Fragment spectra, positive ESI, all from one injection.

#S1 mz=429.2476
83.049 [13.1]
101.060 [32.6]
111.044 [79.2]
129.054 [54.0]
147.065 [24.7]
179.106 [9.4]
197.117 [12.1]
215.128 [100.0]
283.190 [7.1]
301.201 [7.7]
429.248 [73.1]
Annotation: The ion is C22H37O8+. Estimated probability 0.99. tR 5.8 min.
Assigned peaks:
- 429.248 precursor
- 301.201 C16H29O5+ (C6H8O3 lost)
- 283.190 C16H27O4+ (C6H10O4 lost)
- 215.128 C11H19O4+
- 197.117 C11H17O3+
- 179.106 C11H15O2+
- 147.065 C6H11O4+
- 129.054 C6H9O3+
- 111.044 C6H7O2+
- 101.060 C5H9O2+
- 83.049 C5H7O+

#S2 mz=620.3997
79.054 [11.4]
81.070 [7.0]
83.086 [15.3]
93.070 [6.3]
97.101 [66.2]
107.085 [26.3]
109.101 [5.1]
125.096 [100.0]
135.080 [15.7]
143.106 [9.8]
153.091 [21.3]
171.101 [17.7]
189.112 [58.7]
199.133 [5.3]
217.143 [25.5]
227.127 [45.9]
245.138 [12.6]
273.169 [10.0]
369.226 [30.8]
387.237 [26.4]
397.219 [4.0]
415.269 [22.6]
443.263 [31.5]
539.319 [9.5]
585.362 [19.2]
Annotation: C31H58NO11+; most likely C31H54O11 as [M+NH4]+. No structure assigned. Estimated probability 1.00. tR 5.9 min.
Assigned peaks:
- 585.362 C31H53O10+ (H2O + NH3 lost)
- 539.319 C29H47O9+ (C2H11NO2 lost)
- 443.263 C23H39O8+ (C8H19NO3 lost)
- 415.269 C22H39O7+
- 387.237 C20H35O7+
- 369.226 C20H33O6+
- 273.169 C14H25O5+
- 245.138 C12H21O5+
- 227.127 C12H19O4+
- 217.143 C11H21O4+
- 199.133 C11H19O3+
- 189.112 C9H17O4+
- 171.101 C9H15O3+
- 153.091 C9H13O2+
- 143.106 C8H15O2+
- 109.101 C8H13+
- 107.085 C8H11+
- 97.101 C7H13+
- 93.070 C7H9+
- 83.086 C6H11+
- 81.070 C6H9+
- 79.054 C6H7+

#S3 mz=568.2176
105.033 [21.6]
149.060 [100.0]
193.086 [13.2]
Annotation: C30H34NO10+; most likely C30H30O10 as [M+NH4]+. No structure assigned. Estimated probability 0.99. tR 6.0 min.
Chance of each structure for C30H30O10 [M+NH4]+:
- O=C(OCCOCCOC(=O)c1ccccc1C(=O)OCCOCCOC(=O)c1ccccc1)c1ccccc1 (in silico): 19%
- not listed: 81%
Assigned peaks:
- 193.086 C11H13O3+
- 149.060 C9H9O2+
- 105.033 C7H5O+

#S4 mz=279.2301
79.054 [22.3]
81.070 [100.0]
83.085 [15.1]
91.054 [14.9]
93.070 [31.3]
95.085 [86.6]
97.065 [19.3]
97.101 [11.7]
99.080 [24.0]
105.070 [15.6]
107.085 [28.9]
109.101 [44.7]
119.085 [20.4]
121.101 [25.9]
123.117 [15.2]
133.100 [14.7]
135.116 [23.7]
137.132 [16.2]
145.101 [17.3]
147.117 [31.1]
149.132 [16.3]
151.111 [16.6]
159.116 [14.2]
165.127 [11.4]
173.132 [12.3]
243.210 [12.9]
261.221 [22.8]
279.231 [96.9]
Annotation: The ion is C18H31O2+. Estimated probability 1.00. tR 6.2 min.
Assigned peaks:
- 279.231 precursor
- 261.221 C18H29O+ (H2O lost)
- 243.210 C18H27+ (2 H2O lost)
- 165.127 C11H17O+ (C7H14O lost)
- 151.111 C10H15O+ (C8H16O lost)
- 149.132 C11H17+ (C7H14O2 lost)
- 147.117 C11H15+ (C7H16O2 lost)
- 145.101 C11H13+ (C7H18O2 lost)
- 137.132 C10H17+ (C8H14O2 lost)
- 135.116 C10H15+ (C8H16O2 lost)
- 133.100 C10H13+ (C8H18O2 lost)
- 123.117 C9H15+ (C9H16O2 lost)
- 119.085 C9H11+ (C9H20O2 lost)
- 109.101 C8H13+ (C10H18O2 lost)
- 107.085 C8H11+ (C10H20O2 lost)
- 105.070 C8H9+ (C10H22O2 lost)
- 99.080 C6H11O+ (C12H20O lost)
- 97.101 C7H13+ (C11H18O2 lost)
- 97.065 C6H9O+ (C12H22O lost)
- 95.085 C7H11+ (C11H20O2 lost)
- 93.070 C7H9+ (C11H22O2 lost)
- 91.054 C7H7+ (C11H24O2 lost)
- 83.085 C6H11+ (C12H20O2 lost)
- 81.070 C6H9+ (C12H22O2 lost)
- 79.054 C6H7+

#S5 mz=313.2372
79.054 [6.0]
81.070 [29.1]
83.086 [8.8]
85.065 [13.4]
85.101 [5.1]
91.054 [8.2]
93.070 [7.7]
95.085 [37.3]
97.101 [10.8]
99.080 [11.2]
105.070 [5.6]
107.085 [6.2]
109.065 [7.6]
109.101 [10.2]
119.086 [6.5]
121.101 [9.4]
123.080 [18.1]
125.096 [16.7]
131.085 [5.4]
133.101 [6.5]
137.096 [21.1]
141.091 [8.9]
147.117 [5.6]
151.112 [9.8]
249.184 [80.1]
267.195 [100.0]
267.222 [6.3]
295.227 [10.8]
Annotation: Best ion formula, uncertain: C18H33O4+. Estimated probability 0.61. tR 6.1 min.
Assigned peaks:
- 295.227 C18H31O3+ (H2O lost)
- 267.195 C16H27O3+ (C2H6O lost)
- 249.184 C16H25O2+ (C2H8O2 lost)
- 151.112 C10H15O+ (C8H18O3 lost)
- 147.117 C11H15+ (C7H18O4 lost)
- 141.091 C8H13O2+ (C10H20O2 lost)
- 137.096 C9H13O+ (C9H20O3 lost)
- 133.101 C10H13+ (C8H20O4 lost)
- 131.085 C10H11+ (C8H22O4 lost)
- 119.086 C9H11+ (C9H22O4 lost)
- 109.101 C8H13+
- 109.065 C7H9O+
- 107.085 C8H11+
- 105.070 C8H9+
- 99.080 C6H11O+
- 97.101 C7H13+
- 95.085 C7H11+
- 93.070 C7H9+
- 91.054 C7H7+
- 85.101 C6H13+
- 85.065 C5H9O+
- 83.086 C6H11+
- 81.070 C6H9+
- 79.054 C6H7+

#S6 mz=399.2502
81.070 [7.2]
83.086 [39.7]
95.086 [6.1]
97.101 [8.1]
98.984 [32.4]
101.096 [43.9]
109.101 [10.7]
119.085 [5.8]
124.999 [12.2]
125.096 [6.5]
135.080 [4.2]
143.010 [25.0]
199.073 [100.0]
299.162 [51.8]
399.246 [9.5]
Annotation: Formula C18H39O7P, ion [M+H]+. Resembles Tri(butoxyethyl)phosphate (CCCCOCCOP(=O)(OCCOCCCC)OCCOCCCC) but not peak for peak; possibly an isomer. tR 6.1 min.
Assigned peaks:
- 399.246 precursor
- 299.162 C12H28O6P+ (C6H12O lost)
- 199.073 C6H16O5P+
- 143.010 C2H8O5P+
- 124.999 C2H6O4P+
- 101.096 C6H13O+
- 98.984 H4O4P+
- 83.086 C6H11+

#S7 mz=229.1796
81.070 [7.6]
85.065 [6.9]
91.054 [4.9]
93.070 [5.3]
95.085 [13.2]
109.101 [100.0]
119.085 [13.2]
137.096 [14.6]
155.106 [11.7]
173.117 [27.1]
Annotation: C13H25O3+; most likely C13H24O3 as [M+H]+. No structure assigned. Class: Fatty Acyls. Estimated probability 0.93. tR 6.2 min.
Chance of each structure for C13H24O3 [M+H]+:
- butyl 9-oxononanoate, CCCCOC(=O)CCCCCCCC=O: 15%
- butyl 8-oxononanoate, CCCCOC(=O)CCCCCCC(C)=O: 5%
- not listed: 80%
Assigned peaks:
- 173.117 C9H17O3+ (C4H8 lost)
- 155.106 C9H15O2+ (C4H10O lost)
- 119.085 C9H11+ (C4H14O3 lost)
- 109.101 C8H13+ (C5H12O3 lost)
- 95.085 C7H11+ (C6H14O3 lost)
- 93.070 C7H9+ (C6H16O3 lost)
- 91.054 C7H7+ (C6H18O3 lost)
- 85.065 C5H9O+ (C8H16O2 lost)
- 81.070 C6H9+ (C7H16O3 lost)

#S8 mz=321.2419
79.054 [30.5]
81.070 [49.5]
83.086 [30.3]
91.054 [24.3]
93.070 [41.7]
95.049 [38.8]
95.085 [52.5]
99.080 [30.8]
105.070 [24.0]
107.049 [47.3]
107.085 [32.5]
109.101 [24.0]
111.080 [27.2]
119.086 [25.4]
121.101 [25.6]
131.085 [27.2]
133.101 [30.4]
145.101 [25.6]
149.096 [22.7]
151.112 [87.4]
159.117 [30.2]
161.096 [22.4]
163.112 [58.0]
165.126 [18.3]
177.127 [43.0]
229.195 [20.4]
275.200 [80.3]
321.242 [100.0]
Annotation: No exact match. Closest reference: FA 18:2;O3 ([M+H-2H2O]+ 293.2111), shifted by +28.0313 (+C2H4). That gives C20H33O3+. The scaffold is a hypothesis. tR 6.0 min.
Assigned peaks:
- 321.242 precursor
- 275.200 C18H27O2+ (C2H6O lost)
- 229.195 C17H25+ (C3H8O3 lost)
- 177.127 C12H17O+ (C8H16O2 lost)
- 165.126 C11H17O+ (C9H16O2 lost)
- 163.112 C11H15O+ (C9H18O2 lost)
- 159.117 C12H15+ (C8H18O3 lost)
- 151.112 C10H15O+ (C10H18O2 lost)
- 149.096 C10H13O+ (C10H20O2 lost)
- 145.101 C11H13+ (C9H20O3 lost)
- 133.101 C10H13+ (C10H20O3 lost)
- 131.085 C10H11+ (C10H22O3 lost)
- 119.086 C9H11+
- 109.101 C8H13+
- 107.085 C8H11+
- 107.049 C7H7O+
- 105.070 C8H9+
- 95.085 C7H11+
- 95.049 C6H7O+
- 93.070 C7H9+
- 91.054 C7H7+
- 83.086 C6H11+
- 81.070 C6H9+
- 79.054 C6H7+

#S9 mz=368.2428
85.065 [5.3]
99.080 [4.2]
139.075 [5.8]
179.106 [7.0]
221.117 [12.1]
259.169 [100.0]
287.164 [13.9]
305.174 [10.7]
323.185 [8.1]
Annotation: C20H34NO5+; most likely C20H30O5 as [M+NH4]+. No structure assigned. Estimated probability 0.89. tR 6.3 min.
Assigned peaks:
- 323.185 C18H27O5+ (C2H7N lost)
- 305.174 C18H25O4+ (C2H9NO lost)
- 287.164 C18H23O3+ (C2H11NO2 lost)
- 259.169 C17H23O2+ (C3H11NO3 lost)
- 221.117 C13H17O3+ (C7H17NO2 lost)
- 179.106 C11H15O2+ (C9H19NO3 lost)
- 139.075 C8H11O2+
- 99.080 C6H11O+
- 85.065 C5H9O+

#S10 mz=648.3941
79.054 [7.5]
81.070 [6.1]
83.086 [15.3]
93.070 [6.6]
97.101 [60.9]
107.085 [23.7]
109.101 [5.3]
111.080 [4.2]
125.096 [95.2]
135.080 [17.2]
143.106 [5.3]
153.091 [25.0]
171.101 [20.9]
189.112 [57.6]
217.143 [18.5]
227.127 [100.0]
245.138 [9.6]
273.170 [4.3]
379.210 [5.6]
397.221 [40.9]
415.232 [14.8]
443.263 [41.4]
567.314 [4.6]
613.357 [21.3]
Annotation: C32H58NO12+; most likely C32H54O12 as [M+NH4]+. No structure assigned. Estimated probability 0.92. tR 6.0 min.
Assigned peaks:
- 613.357 C32H53O11+ (H2O + NH3 lost)
- 567.314 C30H47O10+ (C2H11NO2 lost)
- 443.263 C23H39O8+
- 415.232 C21H35O8+
- 397.221 C21H33O7+
- 273.170 C14H25O5+
- 245.138 C12H21O5+
- 227.127 C12H19O4+
- 217.143 C11H21O4+
- 189.112 C9H17O4+
- 171.101 C9H15O3+
- 153.091 C9H13O2+
- 143.106 C8H15O2+
- 111.080 C7H11O+
- 109.101 C8H13+
- 107.085 C8H11+
- 97.101 C7H13+
- 93.070 C7H9+
- 83.086 C6H11+
- 81.070 C6H9+
- 79.054 C6H7+

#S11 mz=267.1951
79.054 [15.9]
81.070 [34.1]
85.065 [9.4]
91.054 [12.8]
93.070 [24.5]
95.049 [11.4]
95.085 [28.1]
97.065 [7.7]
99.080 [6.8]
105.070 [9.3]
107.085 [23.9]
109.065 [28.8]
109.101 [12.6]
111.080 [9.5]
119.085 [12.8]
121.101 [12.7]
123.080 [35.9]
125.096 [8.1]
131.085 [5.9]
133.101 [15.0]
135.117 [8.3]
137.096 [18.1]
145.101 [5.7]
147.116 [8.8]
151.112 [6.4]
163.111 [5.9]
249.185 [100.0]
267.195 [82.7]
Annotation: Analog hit: FA 18:2;O3 | [M+H-2H2O]+ | delta -26.0157 | -C2H2. That gives C16H27O3+. The link is tentative. Possibly an in-source product of S5. tR 6.1 min.
Assigned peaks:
- 267.195 precursor
- 249.185 C16H25O2+ (H2O lost)
- 163.111 C11H15O+ (C5H12O2 lost)
- 151.112 C10H15O+ (C6H12O2 lost)
- 147.116 C11H15+ (C5H12O3 lost)
- 145.101 C11H13+ (C5H14O3 lost)
- 137.096 C9H13O+ (C7H14O2 lost)
- 135.117 C10H15+ (C6H12O3 lost)
- 133.101 C10H13+ (C6H14O3 lost)
- 131.085 C10H11+ (C6H16O3 lost)
- 119.085 C9H11+ (C7H16O3 lost)
- 111.080 C7H11O+ (C9H16O2 lost)
- 109.101 C8H13+ (C8H14O3 lost)
- 109.065 C7H9O+ (C9H18O2 lost)
- 107.085 C8H11+ (C8H16O3 lost)
- 105.070 C8H9+ (C8H18O3 lost)
- 99.080 C6H11O+ (C10H16O2 lost)
- 97.065 C6H9O+ (C10H18O2 lost)
- 95.085 C7H11+ (C9H16O3 lost)
- 95.049 C6H7O+ (C10H20O2 lost)
- 93.070 C7H9+ (C9H18O3 lost)
- 91.054 C7H7+ (C9H20O3 lost)
- 81.070 C6H9+ (C10H18O3 lost)
- 79.054 C6H7+ (C10H20O3 lost)

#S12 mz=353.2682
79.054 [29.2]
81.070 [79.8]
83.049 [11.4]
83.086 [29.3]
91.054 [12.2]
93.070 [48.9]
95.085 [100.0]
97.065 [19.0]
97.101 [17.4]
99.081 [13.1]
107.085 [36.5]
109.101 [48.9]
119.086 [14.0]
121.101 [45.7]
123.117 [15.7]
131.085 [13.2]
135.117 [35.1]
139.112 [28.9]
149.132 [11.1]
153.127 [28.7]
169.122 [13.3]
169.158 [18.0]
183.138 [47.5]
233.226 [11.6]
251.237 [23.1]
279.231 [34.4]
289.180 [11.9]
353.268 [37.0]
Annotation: The ion is C21H37O4+. Estimated probability 1.00. tR 5.9 min.
Assigned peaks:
- 353.268 precursor
- 279.231 C18H31O2+ (C3H6O2 lost)
- 251.237 C17H31O+ (C4H6O3 lost)
- 233.226 C17H29+ (C4H8O4 lost)
- 183.138 C11H19O2+ (C10H18O2 lost)
- 169.158 C11H21O+ (C10H16O3 lost)
- 169.122 C10H17O2+ (C11H20O2 lost)
- 153.127 C10H17O+
- 149.132 C11H17+
- 139.112 C9H15O+
- 135.117 C10H15+
- 131.085 C10H11+
- 123.117 C9H15+
- 119.086 C9H11+
- 109.101 C8H13+
- 107.085 C8H11+
- 99.081 C6H11O+
- 97.101 C7H13+
- 97.065 C6H9O+
- 95.085 C7H11+
- 93.070 C7H9+
- 91.054 C7H7+
- 83.086 C6H11+
- 83.049 C5H7O+
- 81.070 C6H9+
- 79.054 C6H7+

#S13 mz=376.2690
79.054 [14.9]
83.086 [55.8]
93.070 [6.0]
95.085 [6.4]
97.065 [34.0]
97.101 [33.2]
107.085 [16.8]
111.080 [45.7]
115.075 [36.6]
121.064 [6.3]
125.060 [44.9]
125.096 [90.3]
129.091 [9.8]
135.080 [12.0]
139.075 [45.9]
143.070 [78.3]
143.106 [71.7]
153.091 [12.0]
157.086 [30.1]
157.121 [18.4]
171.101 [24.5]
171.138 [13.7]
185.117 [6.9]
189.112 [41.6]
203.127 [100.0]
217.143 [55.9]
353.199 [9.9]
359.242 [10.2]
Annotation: C19H38NO6+; most likely C19H34O6 as [M+NH4]+. No structure assigned. Class: Fatty Acyls. Estimated probability 0.95. tR 6.3 min.
Assigned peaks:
- 359.242 C19H35O6+ (NH3 lost)
- 217.143 C11H21O4+ (C8H17NO2 lost)
- 203.127 C10H19O4+ (C9H19NO2 lost)
- 189.112 C9H17O4+ (C10H21NO2 lost)
- 185.117 C10H17O3+ (C9H21NO3 lost)
- 171.138 C10H19O2+
- 171.101 C9H15O3+
- 157.121 C9H17O2+
- 157.086 C8H13O3+
- 153.091 C9H13O2+
- 143.106 C8H15O2+
- 143.070 C7H11O3+
- 139.075 C8H11O2+
- 129.091 C7H13O2+
- 125.060 C7H9O2+
- 121.064 C8H9O+
- 115.075 C6H11O2+
- 111.080 C7H11O+
- 107.085 C8H11+
- 97.101 C7H13+
- 97.065 C6H9O+
- 95.085 C7H11+
- 93.070 C7H9+
- 83.086 C6H11+
- 79.054 C6H7+

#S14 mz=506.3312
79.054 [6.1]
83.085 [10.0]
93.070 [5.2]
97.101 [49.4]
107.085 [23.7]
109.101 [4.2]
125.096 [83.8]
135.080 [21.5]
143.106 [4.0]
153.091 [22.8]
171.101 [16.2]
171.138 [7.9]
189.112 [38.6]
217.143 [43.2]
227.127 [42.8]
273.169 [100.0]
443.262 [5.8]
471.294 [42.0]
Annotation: C25H48NO9+; most likely C25H44O9 as [M+NH4]+. No structure assigned. Class: Glycerolipids. Estimated probability 0.99. tR 6.1 min.
Assigned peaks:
- 471.294 C25H43O8+ (H2O + NH3 lost)
- 443.262 C23H39O8+ (C2H9NO lost)
- 273.169 C14H25O5+
- 227.127 C12H19O4+
- 217.143 C11H21O4+
- 189.112 C9H17O4+
- 171.138 C10H19O2+
- 171.101 C9H15O3+
- 153.091 C9H13O2+
- 143.106 C8H15O2+
- 109.101 C8H13+
- 107.085 C8H11+
- 97.101 C7H13+
- 93.070 C7H9+
- 83.085 C6H11+
- 79.054 C6H7+

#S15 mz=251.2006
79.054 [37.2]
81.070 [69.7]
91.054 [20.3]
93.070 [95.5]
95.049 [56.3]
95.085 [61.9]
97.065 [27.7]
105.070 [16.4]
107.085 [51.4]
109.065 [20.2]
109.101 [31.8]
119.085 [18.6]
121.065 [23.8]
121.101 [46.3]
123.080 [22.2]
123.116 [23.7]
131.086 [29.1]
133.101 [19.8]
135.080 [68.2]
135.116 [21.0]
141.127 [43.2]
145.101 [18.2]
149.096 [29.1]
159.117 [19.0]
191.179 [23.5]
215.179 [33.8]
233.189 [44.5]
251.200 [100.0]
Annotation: The ion is C16H27O2+. Class: Fatty Acyls. Estimated probability 1.00. tR 6.1 min.
Assigned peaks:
- 251.200 precursor
- 233.189 C16H25O+ (H2O lost)
- 215.179 C16H23+ (2 H2O lost)
- 191.179 C14H23+ (C2H4O2 lost)
- 149.096 C10H13O+ (C6H14O lost)
- 141.127 C9H17O+ (C7H10O lost)
- 135.116 C10H15+ (C6H12O2 lost)
- 133.101 C10H13+ (C6H14O2 lost)
- 131.086 C10H11+ (C6H16O2 lost)
- 123.116 C9H15+ (C7H12O2 lost)
- 121.065 C8H9O+ (C8H18O lost)
- 119.085 C9H11+ (C7H16O2 lost)
- 109.101 C8H13+ (C8H14O2 lost)
- 109.065 C7H9O+ (C9H18O lost)
- 107.085 C8H11+ (C8H16O2 lost)
- 105.070 C8H9+ (C8H18O2 lost)
- 97.065 C6H9O+ (C10H18O lost)
- 95.085 C7H11+ (C9H16O2 lost)
- 95.049 C6H7O+ (C10H20O lost)
- 93.070 C7H9+ (C9H18O2 lost)
- 91.054 C7H7+ (C9H20O2 lost)
- 81.070 C6H9+ (C10H18O2 lost)
- 79.054 C6H7+ (C10H20O2 lost)

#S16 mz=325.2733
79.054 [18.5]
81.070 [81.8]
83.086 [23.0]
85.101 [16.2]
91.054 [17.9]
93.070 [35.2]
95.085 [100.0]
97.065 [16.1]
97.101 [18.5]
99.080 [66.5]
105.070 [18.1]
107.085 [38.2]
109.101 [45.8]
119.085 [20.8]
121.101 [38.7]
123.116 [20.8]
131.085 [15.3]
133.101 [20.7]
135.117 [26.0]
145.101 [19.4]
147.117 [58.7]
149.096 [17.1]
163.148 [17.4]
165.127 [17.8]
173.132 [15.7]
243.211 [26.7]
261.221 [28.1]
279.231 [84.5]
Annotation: The ion is C20H37O3+. Estimated probability 1.00. tR 6.2 min.
Assigned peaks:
- 279.231 C18H31O2+ (C2H6O lost)
- 261.221 C18H29O+ (C2H8O2 lost)
- 243.211 C18H27+ (C2H10O3 lost)
- 173.132 C13H17+ (C7H20O3 lost)
- 165.127 C11H17O+ (C9H20O2 lost)
- 163.148 C12H19+ (C8H18O3 lost)
- 149.096 C10H13O+ (C10H24O2 lost)
- 147.117 C11H15+ (C9H22O3 lost)
- 145.101 C11H13+ (C9H24O3 lost)
- 135.117 C10H15+ (C10H22O3 lost)
- 133.101 C10H13+ (C10H24O3 lost)
- 131.085 C10H11+ (C10H26O3 lost)
- 123.116 C9H15+
- 119.085 C9H11+
- 109.101 C8H13+
- 107.085 C8H11+
- 105.070 C8H9+
- 99.080 C6H11O+
- 97.101 C7H13+
- 97.065 C6H9O+
- 95.085 C7H11+
- 93.070 C7H9+
- 91.054 C7H7+
- 85.101 C6H13+
- 83.086 C6H11+
- 81.070 C6H9+
- 79.054 C6H7+

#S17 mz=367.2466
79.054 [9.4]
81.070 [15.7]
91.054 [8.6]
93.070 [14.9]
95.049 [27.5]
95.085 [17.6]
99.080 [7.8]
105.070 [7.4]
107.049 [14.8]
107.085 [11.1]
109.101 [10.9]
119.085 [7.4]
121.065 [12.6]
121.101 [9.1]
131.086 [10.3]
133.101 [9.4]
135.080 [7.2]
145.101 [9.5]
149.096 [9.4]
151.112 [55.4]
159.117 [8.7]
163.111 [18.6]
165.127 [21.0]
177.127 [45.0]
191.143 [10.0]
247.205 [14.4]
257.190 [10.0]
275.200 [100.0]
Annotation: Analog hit: FA 18:2;O3 | [M+H-H2O]+ | delta +56.0262 | +C3H4O. That gives C21H35O5+. Treat the relationship as a lead only. tR 6.3 min.
Assigned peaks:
- 275.200 C18H27O2+ (C3H8O3 lost)
- 257.190 C18H25O+ (C3H10O4 lost)
- 191.143 C13H19O+ (C8H16O4 lost)
- 177.127 C12H17O+ (C9H18O4 lost)
- 165.127 C11H17O+
- 163.111 C11H15O+
- 159.117 C12H15+
- 151.112 C10H15O+
- 149.096 C10H13O+
- 145.101 C11H13+
- 133.101 C10H13+
- 131.086 C10H11+
- 119.085 C9H11+
- 109.101 C8H13+
- 107.085 C8H11+
- 105.070 C8H9+
- 95.085 C7H11+
- 95.049 C6H7O+
- 93.070 C7H9+
- 91.054 C7H7+
- 81.070 C6H9+
- 79.054 C6H7+

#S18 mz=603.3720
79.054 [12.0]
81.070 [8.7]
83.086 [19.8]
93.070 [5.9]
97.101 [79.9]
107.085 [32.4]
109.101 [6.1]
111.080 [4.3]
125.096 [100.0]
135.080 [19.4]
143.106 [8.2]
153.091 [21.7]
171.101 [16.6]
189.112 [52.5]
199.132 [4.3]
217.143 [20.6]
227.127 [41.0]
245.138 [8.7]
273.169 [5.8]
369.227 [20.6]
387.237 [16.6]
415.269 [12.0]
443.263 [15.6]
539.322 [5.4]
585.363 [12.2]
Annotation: C31H55O11+; most likely C31H54O11 as [M+H]+. No structure assigned. Estimated probability 0.98. tR 5.9 min.
Assigned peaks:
- 585.363 C31H53O10+ (H2O lost)
- 539.322 C29H47O9+ (C2H8O2 lost)
- 443.263 C23H39O8+ (C8H16O3 lost)
- 415.269 C22H39O7+ (C9H16O4 lost)
- 387.237 C20H35O7+
- 369.227 C20H33O6+
- 273.169 C14H25O5+
- 245.138 C12H21O5+
- 227.127 C12H19O4+
- 217.143 C11H21O4+
- 199.132 C11H19O3+
- 189.112 C9H17O4+
- 171.101 C9H15O3+
- 153.091 C9H13O2+
- 143.106 C8H15O2+
- 111.080 C7H11O+
- 109.101 C8H13+
- 107.085 C8H11+
- 97.101 C7H13+
- 93.070 C7H9+
- 83.086 C6H11+
- 81.070 C6H9+
- 79.054 C6H7+

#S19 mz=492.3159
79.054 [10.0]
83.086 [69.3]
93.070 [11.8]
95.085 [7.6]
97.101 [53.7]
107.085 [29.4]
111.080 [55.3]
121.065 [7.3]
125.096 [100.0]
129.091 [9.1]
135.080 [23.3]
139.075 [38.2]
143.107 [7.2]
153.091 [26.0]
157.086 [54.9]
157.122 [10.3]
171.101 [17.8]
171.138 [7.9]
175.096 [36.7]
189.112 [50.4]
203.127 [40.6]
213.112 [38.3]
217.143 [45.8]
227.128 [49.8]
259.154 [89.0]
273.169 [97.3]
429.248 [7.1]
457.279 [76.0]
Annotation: C24H46NO9+; most likely C24H42O9 as [M+NH4]+. No structure assigned. Estimated probability 0.93. tR 5.9 min.
Assigned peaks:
- 457.279 C24H41O8+ (H2O + NH3 lost)
- 429.248 C22H37O8+ (C2H9NO lost)
- 273.169 C14H25O5+
- 259.154 C13H23O5+
- 227.128 C12H19O4+
- 217.143 C11H21O4+
- 213.112 C11H17O4+
- 203.127 C10H19O4+
- 189.112 C9H17O4+
- 175.096 C8H15O4+
- 171.138 C10H19O2+
- 171.101 C9H15O3+
- 157.122 C9H17O2+
- 157.086 C8H13O3+
- 153.091 C9H13O2+
- 143.107 C8H15O2+
- 139.075 C8H11O2+
- 129.091 C7H13O2+
- 121.065 C8H9O+
- 111.080 C7H11O+
- 107.085 C8H11+
- 97.101 C7H13+
- 95.085 C7H11+
- 93.070 C7H9+
- 83.086 C6H11+
- 79.054 C6H7+

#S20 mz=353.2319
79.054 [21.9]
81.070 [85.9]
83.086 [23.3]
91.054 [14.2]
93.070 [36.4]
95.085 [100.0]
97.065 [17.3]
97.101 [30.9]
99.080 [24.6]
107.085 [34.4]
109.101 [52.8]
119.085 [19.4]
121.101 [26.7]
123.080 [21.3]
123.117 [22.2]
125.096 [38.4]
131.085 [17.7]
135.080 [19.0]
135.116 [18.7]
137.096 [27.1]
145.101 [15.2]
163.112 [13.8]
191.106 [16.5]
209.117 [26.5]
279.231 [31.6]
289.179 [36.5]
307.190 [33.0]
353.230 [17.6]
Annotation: The ion is C20H33O5+. Estimated probability 0.97. tR 5.8 min.
Assigned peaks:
- 353.230 precursor
- 307.190 C18H27O4+ (C2H6O lost)
- 289.179 C18H25O3+ (C2H8O2 lost)
- 279.231 C18H31O2+ (C2H2O3 lost)
- 209.117 C12H17O3+ (C8H16O2 lost)
- 191.106 C12H15O2+ (C8H18O3 lost)
- 163.112 C11H15O+ (C9H18O4 lost)
- 145.101 C11H13+
- 137.096 C9H13O+
- 135.116 C10H15+
- 131.085 C10H11+
- 123.117 C9H15+
- 119.085 C9H11+
- 109.101 C8H13+
- 107.085 C8H11+
- 99.080 C6H11O+
- 97.101 C7H13+
- 97.065 C6H9O+
- 95.085 C7H11+
- 93.070 C7H9+
- 91.054 C7H7+
- 83.086 C6H11+
- 81.070 C6H9+
- 79.054 C6H7+

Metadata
Source given for the study: Homo sapiens
MS platform: Q Exactive
Study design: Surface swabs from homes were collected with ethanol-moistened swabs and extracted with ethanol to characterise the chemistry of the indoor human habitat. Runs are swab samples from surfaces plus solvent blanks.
Setting: house
Extract: ethanol
Material: surface swab
Data set: Homechem LCMS data
Keywords: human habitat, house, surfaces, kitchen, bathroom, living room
